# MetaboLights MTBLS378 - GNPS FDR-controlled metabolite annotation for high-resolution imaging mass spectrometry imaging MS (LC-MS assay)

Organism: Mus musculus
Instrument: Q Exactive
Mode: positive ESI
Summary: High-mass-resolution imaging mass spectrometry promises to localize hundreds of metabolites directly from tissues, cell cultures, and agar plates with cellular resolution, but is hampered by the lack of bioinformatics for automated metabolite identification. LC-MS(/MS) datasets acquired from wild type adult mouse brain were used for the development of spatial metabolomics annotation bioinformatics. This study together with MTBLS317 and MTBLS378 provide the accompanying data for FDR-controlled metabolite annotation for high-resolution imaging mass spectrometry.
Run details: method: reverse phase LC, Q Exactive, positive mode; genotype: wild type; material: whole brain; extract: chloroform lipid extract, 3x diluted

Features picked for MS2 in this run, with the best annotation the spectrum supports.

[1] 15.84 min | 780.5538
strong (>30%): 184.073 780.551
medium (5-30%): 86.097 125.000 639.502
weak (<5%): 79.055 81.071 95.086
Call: PC 36:5, C44H78NO8P, [M+H]+; phosphatidylcholine by its class-specific fragments.
Peaks: m/z 81.071 C6H9+; m/z 86.097 C5H12N+; m/z 95.086 C7H11+; m/z 125.000 C2H6O4P+; m/z 639.502 C41H67O5+; m/z 780.551 C44H79NO8P+ precursor

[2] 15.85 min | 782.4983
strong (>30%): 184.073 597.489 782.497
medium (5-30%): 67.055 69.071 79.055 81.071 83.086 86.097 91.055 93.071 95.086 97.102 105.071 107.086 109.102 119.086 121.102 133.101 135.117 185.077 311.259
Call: Fragments are those of a phosphatidylserine. Mass fits PS 36:5, C42H72NO10P, as [M+H]+. Sum composition; the individual chains are not resolved.
Peaks: m/z 67.055 C5H7+; m/z 69.071 C5H9+; m/z 79.055 C6H7+; m/z 81.071 C6H9+; m/z 83.086 C6H11+; m/z 91.055 C7H7+; m/z 93.071 C7H9+; m/z 95.086 C7H11+; m/z 97.102 C7H13+; m/z 105.071 C8H9+; m/z 107.086 C8H11+; m/z 109.102 C8H13+; m/z 119.086 C9H11+; m/z 121.102 C9H13+; m/z 133.101 C10H13+; m/z 135.117 C10H15+; m/z 311.259 C19H35O3+; m/z 782.497 C42H73NO10P+ precursor

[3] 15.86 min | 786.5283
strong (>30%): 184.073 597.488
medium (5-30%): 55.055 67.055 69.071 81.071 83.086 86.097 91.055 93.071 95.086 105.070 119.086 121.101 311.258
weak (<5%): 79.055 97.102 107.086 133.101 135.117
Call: Level 3: PG 36:5 | C42H73O10P | [M+NH4]+.
Peaks: m/z 55.055 C4H7+; m/z 67.055 C5H7+; m/z 69.071 C5H9+; m/z 79.055 C6H7+; m/z 81.071 C6H9+; m/z 83.086 C6H11+; m/z 91.055 C7H7+; m/z 93.071 C7H9+; m/z 95.086 C7H11+; m/z 97.102 C7H13+; m/z 105.070 C8H9+; m/z 107.086 C8H11+; m/z 119.086 C9H11+; m/z 121.101 C9H13+; m/z 133.101 C10H13+; m/z 135.117 C10H15+

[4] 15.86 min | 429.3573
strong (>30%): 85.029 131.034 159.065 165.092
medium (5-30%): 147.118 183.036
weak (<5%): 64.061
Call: No annotation.

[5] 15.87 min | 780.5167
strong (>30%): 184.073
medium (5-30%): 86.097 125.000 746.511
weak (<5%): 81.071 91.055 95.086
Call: Unassigned.

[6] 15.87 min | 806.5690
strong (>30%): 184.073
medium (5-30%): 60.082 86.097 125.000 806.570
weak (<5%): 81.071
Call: Fragments are those of a phosphatidylcholine. Mass fits PC 38:6, C46H80NO8P, as [M+H]+.
Peaks: m/z 60.082 C3H10N+; m/z 86.097 C5H12N+; m/z 125.000 C2H6O4P+; m/z 806.570 C46H81NO8P+ precursor

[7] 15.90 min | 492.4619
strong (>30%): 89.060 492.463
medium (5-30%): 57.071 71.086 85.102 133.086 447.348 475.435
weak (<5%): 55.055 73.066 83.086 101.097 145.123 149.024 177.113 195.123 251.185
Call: C28H62NO5+; most likely C28H58O5 as [M+NH4]+. No structure assigned. Estimated probability 0.94.
Peaks: m/z 55.055 C4H7+; m/z 57.071 C4H9+; m/z 71.086 C5H11+; m/z 73.066 C4H9O+; m/z 83.086 C6H11+; m/z 85.102 C6H13+; m/z 101.097 C6H13O+; m/z 145.123 C8H17O2+; m/z 492.463 C28H62NO5+ precursor
Ranked candidates for C28H58O5 [M+NH4]+: 2-[2-[2-(2-icosoxyethoxy)ethoxy]ethoxy]ethanol, CCCCCCCCCCCCCCCCCCCCOCCOCCOCCOCCO, p=0.52; other, p=0.48

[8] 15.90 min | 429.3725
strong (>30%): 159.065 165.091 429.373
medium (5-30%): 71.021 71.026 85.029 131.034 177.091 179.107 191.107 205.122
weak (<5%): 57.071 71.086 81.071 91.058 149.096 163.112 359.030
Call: Composition C29H49O2+; not identified further. Estimated probability 0.96.
Peaks: m/z 57.071 C4H9+; m/z 71.086 C5H11+; m/z 81.071 C6H9+; m/z 85.029 C4H5O2+; m/z 149.096 C10H13O+; m/z 163.112 C11H15O+; m/z 165.091 C10H13O2+; m/z 177.091 C11H13O2+; m/z 179.107 C11H15O2+; m/z 191.107 C12H15O2+; m/z 429.373 C29H49O2+ precursor
